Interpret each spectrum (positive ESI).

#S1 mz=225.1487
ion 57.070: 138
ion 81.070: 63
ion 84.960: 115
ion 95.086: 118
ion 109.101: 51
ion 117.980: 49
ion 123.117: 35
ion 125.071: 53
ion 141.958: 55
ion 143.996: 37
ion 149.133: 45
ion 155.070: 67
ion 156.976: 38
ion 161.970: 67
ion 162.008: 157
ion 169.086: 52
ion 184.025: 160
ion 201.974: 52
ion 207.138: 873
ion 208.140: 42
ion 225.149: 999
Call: The ion is C13H21O3+. tR 4.1 min.
Fragment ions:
- 225.149: C13H21O3+ (precursor)
- 207.138: C13H19O2+
- 169.086: C9H13O3+
- 155.070: C8H11O3+
- 149.133: C11H17+
- 123.117: C9H15+
- 109.101: C8H13+
- 95.086: C7H11+
- 81.070: C6H9+
- 57.070: C4H9+

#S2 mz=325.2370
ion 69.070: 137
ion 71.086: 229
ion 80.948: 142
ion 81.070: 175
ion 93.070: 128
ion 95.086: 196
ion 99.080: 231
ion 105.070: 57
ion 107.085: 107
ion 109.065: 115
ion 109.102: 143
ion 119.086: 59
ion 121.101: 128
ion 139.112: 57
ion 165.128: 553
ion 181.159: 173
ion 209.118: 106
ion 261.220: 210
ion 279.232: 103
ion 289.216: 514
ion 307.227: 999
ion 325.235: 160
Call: C19H33O4+; most likely C19H32O4 as [M+H]+. No structure assigned. tR 4.3 min.
Fragment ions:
- 325.235: C19H33O4+ (precursor)
- 307.227: C19H31O3+
- 289.216: C19H29O2+
- 279.232: C18H31O2+
- 209.118: C12H17O3+
- 181.159: C12H21O+
- 165.128: C11H17O+
- 139.112: C9H15O+
- 121.101: C9H13+
- 119.086: C9H11+
- 109.102: C8H13+
- 109.065: C7H9O+
- 107.085: C8H11+
- 105.070: C8H9+
- 99.080: C6H11O+
- 95.086: C7H11+
- 93.070: C7H9+
- 81.070: C6H9+
- 71.086: C5H11+
- 69.070: C5H9+

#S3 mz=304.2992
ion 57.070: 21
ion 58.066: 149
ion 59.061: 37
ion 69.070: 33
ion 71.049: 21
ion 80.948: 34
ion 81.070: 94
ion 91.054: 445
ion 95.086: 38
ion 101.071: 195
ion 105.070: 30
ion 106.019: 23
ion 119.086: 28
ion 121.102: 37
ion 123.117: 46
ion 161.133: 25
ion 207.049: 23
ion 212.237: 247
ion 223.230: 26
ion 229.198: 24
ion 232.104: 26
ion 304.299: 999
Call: [M]+ of C21H38N: Benzododecinium, CCCCCCCCCCCC[N+](C)(C)Cc1ccccc1, or an isomer much like it. tR 4.9 min.
Fragment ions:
- 304.299: C21H38N+ (precursor)
- 212.237: C14H30N+
- 161.133: C12H17+
- 123.117: C9H15+
- 121.102: C9H13+
- 119.086: C9H11+
- 105.070: C8H9+
- 95.086: C7H11+
- 91.054: C7H7+
- 81.070: C6H9+
- 69.070: C5H9+
- 58.066: C3H8N+
- 57.070: C4H9+
Structure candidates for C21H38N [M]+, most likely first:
- 0.92 Benzododecinium, CCCCCCCCCCCC[N+](C)(C)Cc1ccccc1
- 0.08 something else

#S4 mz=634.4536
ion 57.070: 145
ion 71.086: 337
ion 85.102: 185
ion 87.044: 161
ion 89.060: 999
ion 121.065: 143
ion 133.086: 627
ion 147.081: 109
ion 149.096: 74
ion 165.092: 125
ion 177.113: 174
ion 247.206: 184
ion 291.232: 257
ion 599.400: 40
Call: Putatively Nonoxynol-9 (C33H60O10, [M+NH4]+): CCCCCCCCCc1ccc(OCCOCCOCCOCCOCCOCCOCCOCCOCCO)cc1. tR 4.7 min.
Fragment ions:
- 291.232: C19H31O2+
- 247.206: C17H27O+
- 177.113: C8H17O4+
- 165.092: C10H13O2+
- 149.096: C10H13O+
- 147.081: C10H11O+
- 133.086: C6H13O3+
- 121.065: C8H9O+
- 89.060: C4H9O2+
- 87.044: C4H7O2+
- 85.102: C6H13+
- 71.086: C5H11+
- 57.070: C4H9+

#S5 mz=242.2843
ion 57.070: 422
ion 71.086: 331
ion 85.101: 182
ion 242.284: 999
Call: The ion is C16H36N+. tR 4.5 min.
Fragment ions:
- 242.284: C16H36N+ (precursor)
- 85.101: C6H13+
- 71.086: C5H11+
- 57.070: C4H9+

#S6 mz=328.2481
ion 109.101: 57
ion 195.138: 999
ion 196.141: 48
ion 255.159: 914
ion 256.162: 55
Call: C18H34NO4+; most likely C18H30O4 as [M+NH4]+. No structure assigned. tR 4.6 min.
Fragment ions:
- 255.159: C14H23O4+
- 195.138: C12H19O2+
- 109.101: C8H13+

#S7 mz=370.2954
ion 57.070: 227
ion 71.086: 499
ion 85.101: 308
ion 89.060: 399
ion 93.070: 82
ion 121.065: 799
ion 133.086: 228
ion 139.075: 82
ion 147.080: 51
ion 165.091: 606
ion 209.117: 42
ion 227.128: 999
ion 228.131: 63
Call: C21H40NO4+; most likely C21H36O4 as [M+NH4]+. No structure assigned. tR 4.8 min.
Fragment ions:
- 227.128: C12H19O4+
- 165.091: C10H13O2+
- 147.080: C10H11O+
- 139.075: C8H11O2+
- 121.065: C8H9O+
- 93.070: C7H9+
- 85.101: C6H13+
- 71.086: C5H11+
- 57.070: C4H9+
Structure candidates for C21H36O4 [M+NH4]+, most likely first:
- 0.29 CCCCCCC(C)(C)c1ccc(OCCOCCOCCO)cc1
- 0.71 something else

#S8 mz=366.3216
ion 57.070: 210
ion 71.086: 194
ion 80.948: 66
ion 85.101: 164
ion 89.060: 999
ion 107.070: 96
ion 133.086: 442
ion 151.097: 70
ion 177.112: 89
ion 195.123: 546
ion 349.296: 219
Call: C19H44NO5+; most likely C19H40O5 as [M+NH4]+. No structure assigned. Class: Organooxygen compounds. tR 4.7 min.
Fragment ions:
- 349.296: C19H41O5+
- 195.123: C8H19O5+
- 151.097: C6H15O4+
- 107.070: C4H11O3+
- 85.101: C6H13+
- 71.086: C5H11+
- 57.070: C4H9+
Structure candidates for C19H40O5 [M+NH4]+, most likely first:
- 0.50 2-[2-[2-(2-undecoxyethoxy)ethoxy]ethoxy]ethanol, CCCCCCCCCCCOCCOCCOCCOCCO
- 0.04 2-[2-[2-[2-(9-methyldecoxy)ethoxy]ethoxy]ethoxy]ethanol, CC(C)CCCCCCCCOCCOCCOCCOCCO
- 0.46 something else

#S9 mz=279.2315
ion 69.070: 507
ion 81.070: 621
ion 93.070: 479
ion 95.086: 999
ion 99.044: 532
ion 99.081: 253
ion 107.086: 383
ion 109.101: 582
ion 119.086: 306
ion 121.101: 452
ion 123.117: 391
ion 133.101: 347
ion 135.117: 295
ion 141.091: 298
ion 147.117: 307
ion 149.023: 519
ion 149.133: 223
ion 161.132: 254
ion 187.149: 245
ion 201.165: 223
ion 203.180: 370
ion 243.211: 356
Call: The ion is C18H31O2+. tR 4.1 min.
Fragment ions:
- 243.211: C18H27+
- 203.180: C15H23+
- 201.165: C15H21+
- 161.132: C12H17+
- 149.133: C11H17+
- 147.117: C11H15+
- 141.091: C8H13O2+
- 135.117: C10H15+
- 133.101: C10H13+
- 123.117: C9H15+
- 121.101: C9H13+
- 119.086: C9H11+
- 109.101: C8H13+
- 107.086: C8H11+
- 99.081: C6H11O+
- 99.044: C5H7O2+
- 95.086: C7H11+
- 93.070: C7H9+
- 81.070: C6H9+
- 69.070: C5H9+

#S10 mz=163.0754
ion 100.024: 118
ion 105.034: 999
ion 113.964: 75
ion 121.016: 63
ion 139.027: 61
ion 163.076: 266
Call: The ion is C10H11O2+. tR 4.5 min.
Fragment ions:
- 163.076: C10H11O2+ (precursor)
- 105.034: C7H5O+
Structure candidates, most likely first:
- 0.05 3-hydroxypropyl benzoate, O=C(OCCCO)c1ccccc1 as [M+H-H2O]+
- 0.05 Benzoylacetone, CC(=O)CC(=O)c1ccccc1 as [M+H]+
- 0.04 Allyl benzoate, C=CCOC(=O)c1ccccc1 as [M+H]+
- 0.86 something else

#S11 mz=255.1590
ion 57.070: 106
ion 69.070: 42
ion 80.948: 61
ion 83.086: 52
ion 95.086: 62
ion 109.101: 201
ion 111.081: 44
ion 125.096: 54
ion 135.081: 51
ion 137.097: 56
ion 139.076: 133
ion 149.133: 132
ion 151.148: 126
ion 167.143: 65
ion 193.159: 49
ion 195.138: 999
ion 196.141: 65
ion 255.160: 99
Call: C14H23O4+; most likely C14H22O4 as [M+H]+. No structure assigned. tR 4.7 min.
Fragment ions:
- 255.160: C14H23O4+ (precursor)
- 195.138: C12H19O2+
- 193.159: C13H21O+
- 167.143: C11H19O+
- 151.148: C11H19+
- 149.133: C11H17+
- 139.076: C8H11O2+
- 137.097: C9H13O+
- 135.081: C9H11O+
- 125.096: C8H13O+
- 111.081: C7H11O+
- 109.101: C8H13+
- 95.086: C7H11+
- 83.086: C6H11+
- 69.070: C5H9+
- 57.070: C4H9+

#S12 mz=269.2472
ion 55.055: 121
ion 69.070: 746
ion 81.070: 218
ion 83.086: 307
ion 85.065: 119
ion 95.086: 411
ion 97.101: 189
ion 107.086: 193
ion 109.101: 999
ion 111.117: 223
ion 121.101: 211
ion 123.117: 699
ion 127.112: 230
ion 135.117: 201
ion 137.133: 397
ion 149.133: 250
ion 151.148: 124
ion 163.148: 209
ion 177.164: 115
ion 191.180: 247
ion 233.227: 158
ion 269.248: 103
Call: The ion is C17H33O2+. tR 4.6 min.
Fragment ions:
- 269.248: C17H33O2+ (precursor)
- 233.227: C17H29+
- 191.180: C14H23+
- 151.148: C11H19+
- 137.133: C10H17+
- 135.117: C10H15+
- 127.112: C8H15O+
- 123.117: C9H15+
- 121.101: C9H13+
- 111.117: C8H15+
- 109.101: C8H13+
- 107.086: C8H11+
- 97.101: C7H13+
- 95.086: C7H11+
- 85.065: C5H9O+
- 83.086: C6H11+
- 81.070: C6H9+
- 69.070: C5H9+
- 55.055: C4H7+

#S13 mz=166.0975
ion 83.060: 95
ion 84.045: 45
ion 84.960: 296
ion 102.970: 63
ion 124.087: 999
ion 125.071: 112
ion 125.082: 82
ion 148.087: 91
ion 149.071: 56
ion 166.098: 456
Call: C8H12N3O+; most likely C8H11N3O as [M+H]+. No structure assigned. tR 4.9 min.
Fragment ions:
- 166.098: C8H12N3O+ (precursor)
- 149.071: C8H9N2O+
- 148.087: C8H10N3+
- 125.071: C6H9N2O+
- 124.087: C6H10N3+
- 84.045: C4H6NO+
- 83.060: C4H7N2+
Structure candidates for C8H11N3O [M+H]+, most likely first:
- 0.08 N-(2,4-diaminophenyl)acetamide, CC(=O)Nc1ccc(N)cc1N
- 0.05 CC(=O)Nc1cnc(C)nc1C (in silico)
- 0.03 N-(2,5-dimethylpyrimidin-4-yl)acetamide, CC(=O)Nc1nc(C)ncc1C (in silico)
- 0.84 something else

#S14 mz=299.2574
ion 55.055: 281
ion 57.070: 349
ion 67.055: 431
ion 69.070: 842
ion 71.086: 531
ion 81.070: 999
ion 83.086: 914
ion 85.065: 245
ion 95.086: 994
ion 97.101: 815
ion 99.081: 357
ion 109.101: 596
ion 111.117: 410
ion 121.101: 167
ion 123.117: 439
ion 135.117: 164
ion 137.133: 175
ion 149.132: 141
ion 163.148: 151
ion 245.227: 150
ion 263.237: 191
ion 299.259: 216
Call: The ion is C18H35O3+. tR 4.8 min.
Fragment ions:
- 299.259: C18H35O3+ (precursor)
- 263.237: C18H31O+
- 245.227: C18H29+
- 163.148: C12H19+
- 149.132: C11H17+
- 137.133: C10H17+
- 135.117: C10H15+
- 123.117: C9H15+
- 121.101: C9H13+
- 111.117: C8H15+
- 109.101: C8H13+
- 99.081: C6H11O+
- 97.101: C7H13+
- 95.086: C7H11+
- 85.065: C5H9O+
- 83.086: C6H11+
- 81.070: C6H9+
- 71.086: C5H11+
- 69.070: C5H9+
- 67.055: C5H7+
- 57.070: C4H9+
- 55.055: C4H7+

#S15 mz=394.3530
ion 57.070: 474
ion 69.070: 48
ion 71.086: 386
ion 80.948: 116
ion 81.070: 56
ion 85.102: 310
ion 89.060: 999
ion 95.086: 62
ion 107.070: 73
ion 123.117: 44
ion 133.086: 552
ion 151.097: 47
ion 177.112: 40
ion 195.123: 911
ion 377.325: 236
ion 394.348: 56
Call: C21H48NO5+; most likely C21H44O5 as [M+NH4]+. No structure assigned. Class: Organooxygen compounds. tR 5.0 min.
Fragment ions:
- 377.325: C21H45O5+
- 195.123: C8H19O5+
- 151.097: C6H15O4+
- 123.117: C9H15+
- 107.070: C4H11O3+
- 95.086: C7H11+
- 85.102: C6H13+
- 81.070: C6H9+
- 71.086: C5H11+
- 69.070: C5H9+
- 57.070: C4H9+
Structure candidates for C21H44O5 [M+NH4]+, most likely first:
- 0.30 2-[2-[2-(2-tridecoxyethoxy)ethoxy]ethoxy]ethanol, CCCCCCCCCCCCCOCCOCCOCCOCCO
- 0.05 2-[2-[2-[2-(11-methyldodecoxy)ethoxy]ethoxy]ethoxy]ethanol, CC(C)CCCCCCCCCCOCCOCCOCCOCCO
- 0.65 something else

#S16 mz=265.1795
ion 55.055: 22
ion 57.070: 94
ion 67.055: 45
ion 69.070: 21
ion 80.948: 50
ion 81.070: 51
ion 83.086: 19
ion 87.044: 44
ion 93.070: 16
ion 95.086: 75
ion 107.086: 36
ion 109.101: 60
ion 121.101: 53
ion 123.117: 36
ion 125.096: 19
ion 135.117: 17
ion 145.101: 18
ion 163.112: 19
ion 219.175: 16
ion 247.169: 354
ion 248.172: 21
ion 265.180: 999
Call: C16H25O3+; most likely C16H24O3 as [M+H]+. No structure assigned. tR 4.5 min.
Fragment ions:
- 265.180: C16H25O3+ (precursor)
- 247.169: C16H23O2+
- 219.175: C15H23O+
- 163.112: C11H15O+
- 145.101: C11H13+
- 135.117: C10H15+
- 125.096: C8H13O+
- 123.117: C9H15+
- 121.101: C9H13+
- 109.101: C8H13+
- 107.086: C8H11+
- 95.086: C7H11+
- 93.070: C7H9+
- 87.044: C4H7O2+
- 83.086: C6H11+
- 81.070: C6H9+
- 69.070: C5H9+
- 67.055: C5H7+
- 57.070: C4H9+
- 55.055: C4H7+

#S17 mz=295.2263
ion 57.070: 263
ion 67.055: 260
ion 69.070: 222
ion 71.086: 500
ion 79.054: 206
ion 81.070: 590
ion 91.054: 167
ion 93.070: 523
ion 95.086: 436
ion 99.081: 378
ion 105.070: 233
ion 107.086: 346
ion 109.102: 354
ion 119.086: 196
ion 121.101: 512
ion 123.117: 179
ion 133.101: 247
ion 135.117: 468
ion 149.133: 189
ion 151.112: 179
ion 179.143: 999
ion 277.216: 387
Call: The ion is C18H31O3+. tR 4.5 min.
Fragment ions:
- 277.216: C18H29O2+
- 179.143: C12H19O+
- 151.112: C10H15O+
- 149.133: C11H17+
- 135.117: C10H15+
- 133.101: C10H13+
- 123.117: C9H15+
- 121.101: C9H13+
- 119.086: C9H11+
- 109.102: C8H13+
- 107.086: C8H11+
- 105.070: C8H9+
- 99.081: C6H11O+
- 95.086: C7H11+
- 93.070: C7H9+
- 91.054: C7H7+
- 81.070: C6H9+
- 79.054: C6H7+
- 71.086: C5H11+
- 69.070: C5H9+
- 67.055: C5H7+
- 57.070: C4H9+

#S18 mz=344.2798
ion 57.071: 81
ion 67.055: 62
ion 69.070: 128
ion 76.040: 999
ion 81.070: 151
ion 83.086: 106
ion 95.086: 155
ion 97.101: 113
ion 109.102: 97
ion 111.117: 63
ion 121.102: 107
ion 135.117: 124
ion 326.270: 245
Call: The ion is C19H38NO4+. tR 4.7 min.
Fragment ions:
- 326.270: C19H36NO3+
- 135.117: C10H15+
- 121.102: C9H13+
- 111.117: C8H15+
- 109.102: C8H13+
- 97.101: C7H13+
- 95.086: C7H11+
- 83.086: C6H11+
- 81.070: C6H9+
- 76.040: C2H6NO2+
- 69.070: C5H9+
- 67.055: C5H7+
- 57.071: C4H9+

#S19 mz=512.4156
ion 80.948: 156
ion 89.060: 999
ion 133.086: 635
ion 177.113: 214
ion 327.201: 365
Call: C26H58NO8+; most likely C26H54O8 as [M+NH4]+. No structure assigned. tR 4.9 min.
Fragment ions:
- 327.201: C14H31O8+
- 177.113: C8H17O4+
- 133.086: C6H13O3+
- 89.060: C4H9O2+
Structure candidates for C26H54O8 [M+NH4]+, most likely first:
- 0.30 Dodecylheptaglycol, CCCCCCCCCCCCOCCOCCOCCOCCOCCOCCOCCO
- 0.05 CCCCCCCCCCC(C)OCCOCCOCCOCCOCCOCCOCCO (in silico)
- 0.65 something else

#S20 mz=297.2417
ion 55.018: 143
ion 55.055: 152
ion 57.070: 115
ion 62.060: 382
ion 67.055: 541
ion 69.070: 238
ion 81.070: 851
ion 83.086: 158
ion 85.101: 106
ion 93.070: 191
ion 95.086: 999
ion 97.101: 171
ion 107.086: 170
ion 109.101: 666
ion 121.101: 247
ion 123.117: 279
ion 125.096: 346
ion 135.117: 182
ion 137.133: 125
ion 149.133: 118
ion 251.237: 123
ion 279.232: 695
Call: The ion is C18H33O3+. tR 4.7 min.
Fragment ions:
- 279.232: C18H31O2+
- 251.237: C17H31O+
- 149.133: C11H17+
- 137.133: C10H17+
- 135.117: C10H15+
- 125.096: C8H13O+
- 123.117: C9H15+
- 121.101: C9H13+
- 109.101: C8H13+
- 107.086: C8H11+
- 97.101: C7H13+
- 95.086: C7H11+
- 93.070: C7H9+
- 85.101: C6H13+
- 83.086: C6H11+
- 81.070: C6H9+
- 69.070: C5H9+
- 67.055: C5H7+
- 57.070: C4H9+
- 55.055: C4H7+
- 55.018: C3H3O+

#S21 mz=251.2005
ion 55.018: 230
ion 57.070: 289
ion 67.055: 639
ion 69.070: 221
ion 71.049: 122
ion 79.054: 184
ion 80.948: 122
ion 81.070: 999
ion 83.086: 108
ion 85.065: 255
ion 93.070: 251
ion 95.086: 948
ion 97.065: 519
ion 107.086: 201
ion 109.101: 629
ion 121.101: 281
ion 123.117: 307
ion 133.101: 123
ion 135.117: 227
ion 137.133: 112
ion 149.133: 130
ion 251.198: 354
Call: The ion is C16H27O2+. tR 4.2 min.
Fragment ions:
- 251.198: C16H27O2+ (precursor)
- 149.133: C11H17+
- 137.133: C10H17+
- 135.117: C10H15+
- 133.101: C10H13+
- 123.117: C9H15+
- 121.101: C9H13+
- 109.101: C8H13+
- 107.086: C8H11+
- 97.065: C6H9O+
- 95.086: C7H11+
- 93.070: C7H9+
- 85.065: C5H9O+
- 83.086: C6H11+
- 81.070: C6H9+
- 79.054: C6H7+
- 71.049: C4H7O+
- 69.070: C5H9+
- 67.055: C5H7+
- 57.070: C4H9+
- 55.018: C3H3O+

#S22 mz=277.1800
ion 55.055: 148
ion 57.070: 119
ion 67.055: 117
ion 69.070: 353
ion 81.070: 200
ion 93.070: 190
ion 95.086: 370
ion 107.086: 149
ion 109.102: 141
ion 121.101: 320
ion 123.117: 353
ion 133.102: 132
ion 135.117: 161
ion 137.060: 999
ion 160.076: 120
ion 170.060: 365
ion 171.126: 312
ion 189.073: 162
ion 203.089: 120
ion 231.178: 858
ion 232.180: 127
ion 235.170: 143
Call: The ion is C17H25O3+. tR 4.0 min.
Fragment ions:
- 235.170: C15H23O2+
- 137.060: C8H9O2+
- 135.117: C10H15+
- 133.102: C10H13+
- 123.117: C9H15+
- 121.101: C9H13+
- 109.102: C8H13+
- 107.086: C8H11+
- 95.086: C7H11+
- 93.070: C7H9+
- 81.070: C6H9+
- 69.070: C5H9+
- 67.055: C5H7+
- 57.070: C4H9+
- 55.055: C4H7+
Structure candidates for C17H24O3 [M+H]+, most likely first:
- 0.10 shogaol, CCCCCC=CC(=O)CCc1ccc(O)c(OC)c1
- 0.90 something else

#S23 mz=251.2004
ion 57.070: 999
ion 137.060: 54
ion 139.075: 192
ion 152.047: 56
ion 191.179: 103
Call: The ion is C16H27O2+. tR 4.5 min.
Fragment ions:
- 191.179: C14H23+
- 139.075: C8H11O2+
- 137.060: C8H9O2+
- 57.070: C4H9+

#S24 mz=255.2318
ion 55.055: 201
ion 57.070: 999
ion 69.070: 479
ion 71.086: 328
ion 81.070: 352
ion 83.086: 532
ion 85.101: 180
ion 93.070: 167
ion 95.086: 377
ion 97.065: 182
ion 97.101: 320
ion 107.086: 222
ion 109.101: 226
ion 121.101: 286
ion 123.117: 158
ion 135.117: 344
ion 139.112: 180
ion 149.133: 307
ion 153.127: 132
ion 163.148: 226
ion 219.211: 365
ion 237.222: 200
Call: The ion is C16H31O2+. Class: Fatty Acyls. tR 4.2 min.
Fragment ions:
- 237.222: C16H29O+
- 219.211: C16H27+
- 153.127: C10H17O+
- 139.112: C9H15O+
- 135.117: C10H15+
- 123.117: C9H15+
- 121.101: C9H13+
- 109.101: C8H13+
- 107.086: C8H11+
- 97.101: C7H13+
- 97.065: C6H9O+
- 95.086: C7H11+
- 93.070: C7H9+
- 85.101: C6H13+
- 83.086: C6H11+
- 81.070: C6H9+
- 71.086: C5H11+
- 69.070: C5H9+
- 57.070: C4H9+
- 55.055: C4H7+

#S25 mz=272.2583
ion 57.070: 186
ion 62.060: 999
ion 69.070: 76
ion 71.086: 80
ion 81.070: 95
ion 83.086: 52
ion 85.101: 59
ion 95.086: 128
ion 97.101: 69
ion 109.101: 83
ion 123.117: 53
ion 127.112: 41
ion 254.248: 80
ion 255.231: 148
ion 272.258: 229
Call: Lipid: NAE 14:0 (C16H33NO2, [M+H]+). Branching and the place of the chain on the backbone are not determined. tR 4.5 min.
Fragment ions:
- 272.258: C16H34NO2+ (precursor)
- 255.231: C16H31O2+
- 254.248: C16H32NO+
- 127.112: C8H15O+
- 123.117: C9H15+
- 109.101: C8H13+
- 97.101: C7H13+
- 95.086: C7H11+
- 85.101: C6H13+
- 83.086: C6H11+
- 81.070: C6H9+
- 71.086: C5H11+
- 69.070: C5H9+
- 62.060: C2H8NO+
- 57.070: C4H9+

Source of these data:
Source given for the study: environmental samples
MS platform: Q Exactive
Preparation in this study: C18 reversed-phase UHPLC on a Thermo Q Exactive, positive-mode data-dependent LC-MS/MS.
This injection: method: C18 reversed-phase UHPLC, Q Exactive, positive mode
Data set: EMP 500 Metabolomics
